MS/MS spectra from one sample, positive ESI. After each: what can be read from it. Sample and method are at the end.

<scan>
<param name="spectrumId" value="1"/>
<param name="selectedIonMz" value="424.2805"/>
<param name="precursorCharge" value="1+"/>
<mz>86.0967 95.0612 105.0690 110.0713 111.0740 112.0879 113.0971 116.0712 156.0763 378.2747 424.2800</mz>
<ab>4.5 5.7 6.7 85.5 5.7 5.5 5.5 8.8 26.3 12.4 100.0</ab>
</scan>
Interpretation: Likely formula C22H37N3O5 ([M+H]+, ion C22H38N3O5+). Likely class: Carboxylic acids and derivatives. (p = 0.96). Eluted at 458 s.
Peak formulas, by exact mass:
  86.0967 C5H12N+
  95.0612 C5H7N2+
  105.0690 C8H9+
  110.0713 C5H8N3+
  116.0712 C5H10NO2+
  156.0763 C6H10N3O2+
  378.2747 C21H36N3O3+ loss of CH2O2
  424.2800 C22H38N3O5+ (precursor)
Possible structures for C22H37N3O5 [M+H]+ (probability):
  O=C(O)CCCCCCCCCCCCCCC(=O)NC(Cc1cnc[nH]1)C(=O)O (in silico) (13%)
  CCCCCCCC(=O)OCCCCCCCC(=O)NC(Cc1cnc[nH]1)C(=O)O (in silico) (3%)
  something else (84%)

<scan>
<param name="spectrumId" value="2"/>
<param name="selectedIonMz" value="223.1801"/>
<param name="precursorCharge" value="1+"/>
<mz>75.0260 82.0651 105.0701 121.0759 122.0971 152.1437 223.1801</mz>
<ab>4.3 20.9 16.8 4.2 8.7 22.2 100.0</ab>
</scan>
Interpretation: Likely formula C13H22N2O ([M+H]+, ion C13H23N2O+). (p = 0.75). Eluted at 462 s.
Peak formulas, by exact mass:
  82.0651 C5H8N+
  105.0701 C8H9+
  121.0759 C7H9N2+
  122.0971 C8H12N+
  152.1437 C10H18N+ loss of C3H5NO
  223.1801 C13H23N2O+ (precursor)

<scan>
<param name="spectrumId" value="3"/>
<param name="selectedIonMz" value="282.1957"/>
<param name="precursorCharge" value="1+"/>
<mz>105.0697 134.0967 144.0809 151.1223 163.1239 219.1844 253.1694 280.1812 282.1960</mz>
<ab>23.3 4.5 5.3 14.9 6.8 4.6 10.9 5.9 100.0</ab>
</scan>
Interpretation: Likely formula C18H23N3 ([M+H]+, ion C18H24N3+). (p = 0.96). Eluted at 463 s.
Peak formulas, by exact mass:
  105.0697 C8H9+
  134.0967 C9H12N+
  144.0809 C10H10N+
  151.1223 C9H15N2+
  163.1239 C10H15N2+
  253.1694 C17H21N2+ loss of CH3N
  282.1960 C18H24N3+ (precursor)

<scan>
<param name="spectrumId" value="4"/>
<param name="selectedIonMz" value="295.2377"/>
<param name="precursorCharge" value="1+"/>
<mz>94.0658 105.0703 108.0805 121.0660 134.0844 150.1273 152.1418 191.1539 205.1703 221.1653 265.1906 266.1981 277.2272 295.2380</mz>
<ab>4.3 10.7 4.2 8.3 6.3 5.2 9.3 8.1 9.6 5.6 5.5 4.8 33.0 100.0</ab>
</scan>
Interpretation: Ion formula C17H31N2O2+; adduct and structure open. (p = 1.00). Eluted at 465 s.
Peak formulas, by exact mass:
  94.0658 C6H8N+
  105.0703 C8H9+
  108.0805 C7H10N+
  134.0844 C8H10N2+•
  150.1273 C10H16N+
  191.1539 C12H19N2+
  205.1703 C13H21N2+ loss of C4H10O2
  221.1653 C13H21N2O+ loss of C4H10O
  265.1906 C15H25N2O2+ loss of C2H6
  266.1981 C15H26N2O2+•
  277.2272 C17H29N2O+ loss of H2O
  295.2380 C17H31N2O2+ (precursor)

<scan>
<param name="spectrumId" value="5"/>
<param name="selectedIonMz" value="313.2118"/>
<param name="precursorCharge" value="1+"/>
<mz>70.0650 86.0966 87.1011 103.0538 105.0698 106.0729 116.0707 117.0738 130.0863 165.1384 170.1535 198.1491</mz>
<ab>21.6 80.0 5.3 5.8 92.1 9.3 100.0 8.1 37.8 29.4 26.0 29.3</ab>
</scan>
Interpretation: Likely formula C16H28N2O4 ([M+H]+, ion C16H29N2O4+). Likely class: Carboxylic acids and derivatives. (p = 0.98). Eluted at 454 s.
Peak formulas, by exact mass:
  70.0650 C4H8N+
  86.0966 C5H12N+
  103.0538 C8H7+
  105.0698 C8H9+
  116.0707 C5H10NO2+
  130.0863 C6H12NO2+
  165.1384 C10H17N2+
  170.1535 C10H20NO+
  198.1491 C11H20NO2+

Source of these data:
Sample origin: Pseudoalteromonas
MS platform: impact II
Extract: dried (lyophilized) material
Material: bacterial culture from coral isolate
Repository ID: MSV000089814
